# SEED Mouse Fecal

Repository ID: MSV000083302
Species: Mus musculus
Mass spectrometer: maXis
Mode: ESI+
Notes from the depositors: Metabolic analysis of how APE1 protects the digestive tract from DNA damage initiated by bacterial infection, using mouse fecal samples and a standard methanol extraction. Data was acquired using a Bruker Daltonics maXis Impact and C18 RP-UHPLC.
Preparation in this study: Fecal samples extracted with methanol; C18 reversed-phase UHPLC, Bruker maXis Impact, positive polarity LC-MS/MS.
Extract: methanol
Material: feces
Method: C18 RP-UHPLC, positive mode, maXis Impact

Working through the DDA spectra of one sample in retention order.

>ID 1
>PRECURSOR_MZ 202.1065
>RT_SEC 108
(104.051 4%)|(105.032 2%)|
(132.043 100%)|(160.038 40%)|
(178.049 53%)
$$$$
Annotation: Unknown.

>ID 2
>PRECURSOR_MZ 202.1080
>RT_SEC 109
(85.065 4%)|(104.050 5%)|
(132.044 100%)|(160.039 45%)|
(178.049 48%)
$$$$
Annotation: Unassigned.

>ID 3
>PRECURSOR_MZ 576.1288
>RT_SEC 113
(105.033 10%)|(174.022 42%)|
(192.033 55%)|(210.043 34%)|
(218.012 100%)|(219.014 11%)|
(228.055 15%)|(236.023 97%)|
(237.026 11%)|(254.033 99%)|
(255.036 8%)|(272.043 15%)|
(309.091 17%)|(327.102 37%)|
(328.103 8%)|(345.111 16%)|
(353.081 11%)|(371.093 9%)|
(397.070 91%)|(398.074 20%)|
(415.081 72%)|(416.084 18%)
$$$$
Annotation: Unknown.

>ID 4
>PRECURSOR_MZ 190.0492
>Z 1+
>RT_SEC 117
(89.038 9%) [C7H5+]|(116.049 39%) [C8H6N+]|
(117.052 4%)|(118.066 3%)|
(144.044 81%) [C9H6NO+]|(145.046 7%)|
(146.059 17%)|(162.054 100%) [C9H8NO2+]|
(163.058 9%)
$$$$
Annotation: Level 3: C10H7NO3 | [M+H]+ | Kynurenic acid or isomer | O=C(O)c1cc(O)c2ccccc2n1 The isomer 1-oxo-1,2-dihydroisoquinoline-3-carboxylic acid (O=C(O)c1cc2ccccc2c(=O)[nH]1) fits about as well.

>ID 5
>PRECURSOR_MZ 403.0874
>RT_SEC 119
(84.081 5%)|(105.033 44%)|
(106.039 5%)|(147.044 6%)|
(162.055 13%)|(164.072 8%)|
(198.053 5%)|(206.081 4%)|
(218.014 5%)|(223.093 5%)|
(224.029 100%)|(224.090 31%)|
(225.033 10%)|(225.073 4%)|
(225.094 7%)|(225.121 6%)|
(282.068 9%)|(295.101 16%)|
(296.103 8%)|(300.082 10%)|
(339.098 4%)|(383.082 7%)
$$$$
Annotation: Not annotated.

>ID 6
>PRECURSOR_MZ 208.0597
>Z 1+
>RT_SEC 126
(107.050 2%)|(116.049 19%) [C8H6N+]|
(117.053 2%)|(132.044 5%) [C8H6NO+]|
(134.059 17%) [C8H8NO+]|(135.064 3%)|
(144.044 36%) [C9H6NO+]|(145.046 3%)|
(148.039 3%)|(162.054 100%) [C9H8NO2+]|
(163.058 5%)|(178.050 3%)
$$$$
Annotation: C10H10NO4+; most likely C10H9NO4 as [M+H]+. No structure assigned. Confidence 1.00.
Possible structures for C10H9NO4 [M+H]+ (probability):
- 2-(7-hydroxy-2-oxo-1,3-dihydroindol-3-yl)acetic acid, O=C(O)CC1C(=O)Nc2c(O)cccc21 14%
- 2-(6-hydroxy-2-oxo-1,3-dihydroindol-3-yl)acetic acid, O=C(O)CC1C(=O)Nc2cc(O)ccc21 5%
- 2-(5-hydroxy-2-oxo-1,3-dihydroindol-3-yl)acetic acid, O=C(O)CC1C(=O)Nc2ccc(O)cc21 (in silico) 3%
- something else 78%

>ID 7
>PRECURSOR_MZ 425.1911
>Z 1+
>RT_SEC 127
(120.080 7%) [C8H10N+]|(136.060 7%) [C4H10NO4+]|
(144.080 43%) [C10H10N+]|(180.067 8%)|
(196.096 24%) [C10H14NO3+]|(208.061 10%) [C10H10NO4+]|
(210.052 11%)|(214.106 54%) [C10H16NO4+]|
(217.094 20%)|(232.118 11%) [C10H18NO5+]|
(244.098 7%) [C14H14NO3+]|(246.007 5%)|
(263.135 8%)|(275.136 5%)|
(292.117 12%) [C15H18NO5+]|(354.152 5%) [C17H24NO7+]|
(387.183 5%)|(389.169 100%) [C20H25N2O6+]|
(390.173 30%)|(391.175 13%)
$$$$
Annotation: C20H29N2O8+; most likely C20H28N2O8 as [M+H]+. No structure assigned. Confidence 0.92.
Possible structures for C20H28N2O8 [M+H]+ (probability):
- O=C(O)C(Cc1ccccc1)NC(=O)C1CCCN1CC(=O)C(O)C(O)C(O)CO (in silico) 18%
- O=C(O)C(Cc1ccccc1)NC(=O)C1CCCN1CC1(O)OC(CO)C(O)C1O (in silico) 6%
- something else 76%

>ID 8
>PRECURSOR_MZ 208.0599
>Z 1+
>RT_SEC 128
(116.049 18%) [C8H6N+]|(134.059 16%) [C8H8NO+]|
(144.044 36%) [C9H6NO+]|(148.039 4%)|
(162.054 100%) [C9H8NO2+]|(163.058 6%)
$$$$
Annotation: The ion is C10H10NO4+. Class: Indoles and derivatives. Confidence 1.00.

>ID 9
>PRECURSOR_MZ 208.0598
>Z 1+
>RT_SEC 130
(116.049 17%) [C8H6N+]|(134.059 15%) [C8H8NO+]|
(144.044 34%) [C9H6NO+]|(145.047 3%)|
(148.039 3%)|(162.054 100%) [C9H8NO2+]|
(163.058 7%)
$$$$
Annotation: The ion is C10H10NO4+. Confidence 1.00.

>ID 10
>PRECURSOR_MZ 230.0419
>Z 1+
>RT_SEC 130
(84.045 5%) [C4H6NO+]|(97.064 4%)|
(103.054 10%) [C8H7+]|(107.049 5%) [C7H7O+]|
(121.063 8%) [C8H9O+]|(129.100 5%)|
(130.049 4%)|(131.049 6%) [C9H7O+]|
(137.094 7%)|(148.053 7%)|
(149.059 100%) [C9H9O2+]|(150.062 12%)
$$$$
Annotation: C10H9NNaO4+; most likely C10H9NO4 as [M+Na]+. No structure assigned. This ion alone may not settle the call. Confidence 0.91.

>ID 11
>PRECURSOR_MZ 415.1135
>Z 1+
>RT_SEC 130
(162.054 100%) [C9H8NO2+]|(163.058 11%)|
(208.059 63%) [C10H10NO4+]|(209.063 8%)
$$$$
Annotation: The ion is C20H19N2O8+. Confidence 0.98.

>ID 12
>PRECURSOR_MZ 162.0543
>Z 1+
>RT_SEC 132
(79.054 3%)|(89.038 30%) [C7H5+]|
(105.054 2%)|(106.064 5%) [C7H8N+]|
(107.049 10%) [C7H7O+]|(116.049 100%) [C8H6N+]|
(117.034 4%) [C8H5O+]|(117.054 8%)|
(132.043 2%)|(133.052 5%)|
(134.059 19%) [C8H8NO+]|(143.036 2%)|
(144.044 54%) [C9H6NO+]|(145.048 7%)|
(162.054 39%) [C9H8NO2+ precursor]
$$$$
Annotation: The ion is C9H8NO2+. Class: Quinolines and derivatives. Confidence 1.00. Co-elutes with 8, which gives this ion as a fragment: possibly formed in the source.

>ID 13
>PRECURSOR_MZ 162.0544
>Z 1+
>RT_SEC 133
(89.039 39%) [C7H5+]|(90.041 2%)|
(91.053 3%)|(106.065 5%) [C7H8N+]|
(107.049 12%) [C7H7O+]|(116.049 100%) [C8H6N+]|
(117.035 2%)|(117.054 10%)|
(133.052 7%)|(134.059 24%) [C8H8NO+]|
(144.044 57%) [C9H6NO+]|(145.047 3%)|
(162.054 38%) [C9H8NO2+ precursor]
$$$$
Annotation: The ion is C9H8NO2+. Class: Quinolines and derivatives. Confidence 1.00.

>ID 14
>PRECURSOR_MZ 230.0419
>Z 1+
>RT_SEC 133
(70.066 4%)|(81.070 5%)|
(84.045 4%)|(97.067 3%)|
(103.053 18%) [C8H7+]|(109.063 4%)|
(131.048 6%)|(133.100 4%)|
(137.058 5%)|(144.082 4%)|
(146.060 4%)|(149.059 100%) [C9H9O2+]|
(150.063 8%)|(162.052 10%)|
(174.021 4%)|(202.017 4%)
$$$$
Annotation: C10H9NNaO4+; most likely C10H9NO4 as [M+Na]+. No structure assigned. This ion alone may not settle the call. Confidence 0.92.

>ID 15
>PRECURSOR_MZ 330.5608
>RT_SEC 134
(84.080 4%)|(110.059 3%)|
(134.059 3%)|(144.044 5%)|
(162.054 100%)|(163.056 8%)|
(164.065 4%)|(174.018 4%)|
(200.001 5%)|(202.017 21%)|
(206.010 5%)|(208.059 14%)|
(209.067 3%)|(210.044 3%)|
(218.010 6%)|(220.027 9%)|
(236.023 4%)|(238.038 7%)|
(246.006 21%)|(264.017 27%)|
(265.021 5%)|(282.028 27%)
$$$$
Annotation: No annotation.

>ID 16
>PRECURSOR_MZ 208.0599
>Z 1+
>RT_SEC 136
(92.050 2%)|(116.049 19%) [C8H6N+]|
(134.060 16%) [C8H8NO+]|(144.044 37%) [C9H6NO+]|
(145.047 3%)|(148.039 7%) [C8H6NO2+]|
(162.054 100%) [C9H8NO2+]|(163.058 6%)
$$$$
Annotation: The ion is C10H10NO4+. Confidence 1.00.

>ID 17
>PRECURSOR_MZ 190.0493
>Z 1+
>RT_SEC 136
(79.054 2%)|(86.007 3%)|
(89.039 7%) [C7H5+]|(92.049 11%) [C6H6N+]|
(105.071 2%)|(106.065 6%) [C7H8N+]|
(107.050 4%) [C7H7O+]|(115.053 6%)|
(116.049 50%) [C8H6N+]|(117.053 6%)|
(118.063 2%)|(133.053 4%)|
(134.059 30%) [C8H8NO+]|(142.066 7%)|
(144.044 75%) [C9H6NO+]|(145.048 5%)|
(148.039 9%) [C8H6NO2+]|(162.055 100%) [C9H8NO2+]|
(163.058 10%)|(170.058 3%)
$$$$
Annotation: The ion is C10H8NO3+. Confidence 1.00.

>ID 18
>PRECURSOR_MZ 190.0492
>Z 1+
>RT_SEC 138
(89.039 11%) [C7H5+]|(91.054 3%) [C7H7+]|
(92.050 9%)|(106.067 3%)|
(107.048 6%) [C7H7O+]|(113.029 3%)|
(115.053 7%)|(116.049 60%) [C8H6N+]|
(117.053 4%)|(118.060 3%)|
(134.060 32%) [C8H8NO+]|(135.062 4%)|
(142.066 8%)|(144.044 77%) [C9H6NO+]|
(145.048 4%)|(148.038 14%)|
(162.055 100%) [C9H8NO2+]|(163.059 8%)|
(170.059 4%)
$$$$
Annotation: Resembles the [M+H]+ spectrum of 3-Cyano-7-hydroxycoumarin (N#Cc1cc2ccc(O)cc2oc1=O, m/z 188.0342); the precursor differs by +H2. Formula C10H7NO3, [M+H]+. The formula is firmer than the structure.

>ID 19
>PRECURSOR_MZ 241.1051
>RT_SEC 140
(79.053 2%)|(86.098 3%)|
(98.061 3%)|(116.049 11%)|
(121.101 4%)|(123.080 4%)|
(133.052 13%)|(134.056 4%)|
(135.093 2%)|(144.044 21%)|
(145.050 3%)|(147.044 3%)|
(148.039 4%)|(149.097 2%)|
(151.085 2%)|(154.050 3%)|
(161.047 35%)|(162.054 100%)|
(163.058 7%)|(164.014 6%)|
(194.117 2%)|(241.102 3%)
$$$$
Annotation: Unassigned.

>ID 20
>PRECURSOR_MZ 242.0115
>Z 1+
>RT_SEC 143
(116.048 7%)|(120.043 2%)|
(121.066 2%)|(133.052 10%)|
(144.043 23%) [C9H6NO+]|(148.039 5%) [C8H6NO2+]|
(161.047 38%)|(162.054 100%) [C9H8NO2+]|
(163.057 7%)|(164.015 11%)|
(176.033 7%) [C9H6NO3+]|(240.031 9%)
$$$$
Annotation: C9H8NO5S+; most likely C9H7NO5S as [M+H]+. No structure assigned. Confidence 0.95.
Possible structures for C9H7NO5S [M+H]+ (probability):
- (2-oxo-1H-quinolin-8-yl) hydrogen sulfate, O=c1ccc2cccc(OS(=O)(=O)O)c2[nH]1 24%
- (8-hydroxyquinolin-5-yl) hydrogen sulfate, O=S(=O)(O)Oc1ccc(O)c2ncccc12 10%
- 2,8-Quinolinediol 2-sulfate, O=S(=O)(O)Oc1ccc2cccc(O)c2n1 3%
- something else 63%

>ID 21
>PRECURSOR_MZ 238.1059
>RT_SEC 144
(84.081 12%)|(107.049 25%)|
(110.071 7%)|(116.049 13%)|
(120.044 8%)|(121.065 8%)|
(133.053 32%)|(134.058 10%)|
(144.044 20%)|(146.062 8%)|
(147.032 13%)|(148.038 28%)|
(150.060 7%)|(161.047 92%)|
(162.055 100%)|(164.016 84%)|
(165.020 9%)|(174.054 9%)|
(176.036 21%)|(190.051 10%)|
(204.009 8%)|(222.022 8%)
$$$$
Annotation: Unknown.

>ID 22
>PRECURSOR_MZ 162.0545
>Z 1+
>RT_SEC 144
(79.055 3%)|(89.039 34%) [C7H5+]|
(91.053 3%)|(107.050 5%) [C7H7O+]|
(116.049 100%) [C8H6N+]|(117.056 8%)|
(119.016 3%)|(132.047 2%)|
(134.060 11%) [C8H8NO+]|(144.044 87%) [C9H6NO+]|
(162.054 53%) [C9H8NO2+ precursor]
$$$$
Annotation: The ion is C9H8NO2+. Confidence 1.00.

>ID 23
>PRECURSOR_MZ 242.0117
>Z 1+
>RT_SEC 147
(81.070 8%)|(86.097 11%)|
(109.102 3%)|(116.050 6%) [C8H6N+]|
(123.116 13%)|(133.052 7%)|
(134.057 2%)|(142.017 3%)|
(144.044 21%) [C9H6NO+]|(145.045 2%)|
(161.046 41%)|(162.055 100%) [C9H8NO2+]|
(163.057 9%)|(164.017 8%) [C8H6NOS+]|
(176.034 6%) [C9H6NO3+]|(240.032 9%)
$$$$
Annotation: C9H8NO5S+; most likely C9H7NO5S as [M+H]+. No structure assigned. Confidence 0.94.
Possible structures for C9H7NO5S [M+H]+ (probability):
- (2-oxo-1H-quinolin-8-yl) hydrogen sulfate, O=c1ccc2cccc(OS(=O)(=O)O)c2[nH]1 24%
- (8-hydroxyquinolin-5-yl) hydrogen sulfate, O=S(=O)(O)Oc1ccc(O)c2ncccc12 10%
- 2,8-Quinolinediol 2-sulfate, O=S(=O)(O)Oc1ccc2cccc(O)c2n1 3%
- something else 63%

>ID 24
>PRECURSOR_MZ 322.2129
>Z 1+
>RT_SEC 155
(84.081 5%) [C5H10N+]|(86.097 5%) [C5H12N+]|
(110.070 6%) [C5H8N3+]|(120.080 11%) [C8H10N+]|
(129.102 5%) [C6H13N2O+]|(134.060 29%) [C8H8NO+]|
(137.095 6%)|(151.123 47%) [C9H15N2+]|
(162.054 32%) [C9H8NO2+]|(206.118 11%) [C12H16NO2+]|
(234.194 7%) [C14H24N3+]|(235.180 26%) [C14H23N2O+]|
(238.040 6%)|(260.212 5%) [C16H26N3+]|
(276.208 15%) [C16H26N3O+]|(278.222 59%) [C16H28N3O+]|
(279.222 9%)|(280.202 29%) [C15H26N3O2+]|
(281.208 6%)|(304.199 5%)|
(305.184 6%) [C17H25N2O3+]|(322.212 100%) [C17H28N3O3+ precursor]
$$$$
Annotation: The ion is C17H28N3O3+. Confidence 0.93.

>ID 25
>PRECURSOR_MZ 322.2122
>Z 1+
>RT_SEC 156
(84.081 5%) [C5H10N+]|(86.096 4%) [C5H12N+]|
(106.065 8%) [C7H8N+]|(116.049 5%) [C8H6N+]|
(134.060 53%) [C8H8NO+]|(146.060 5%) [C9H8NO+]|
(147.115 3%)|(151.122 58%) [C9H15N2+]|
(152.126 4%)|(162.055 61%) [C9H8NO2+]|
(163.055 4%)|(219.185 3%) [C14H23N2+]|
(234.195 9%) [C14H24N3+]|(235.180 31%) [C14H23N2O+]|
(236.210 4%)|(276.206 12%) [C16H26N3O+]|
(277.210 4%)|(278.223 53%) [C16H28N3O+]|
(279.227 7%)|(280.201 25%) [C15H26N3O2+]|
(304.201 4%) [C17H26N3O2+]|(322.212 100%) [C17H28N3O3+ precursor]
$$$$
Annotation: The ion is C17H28N3O3+. Confidence 0.93.
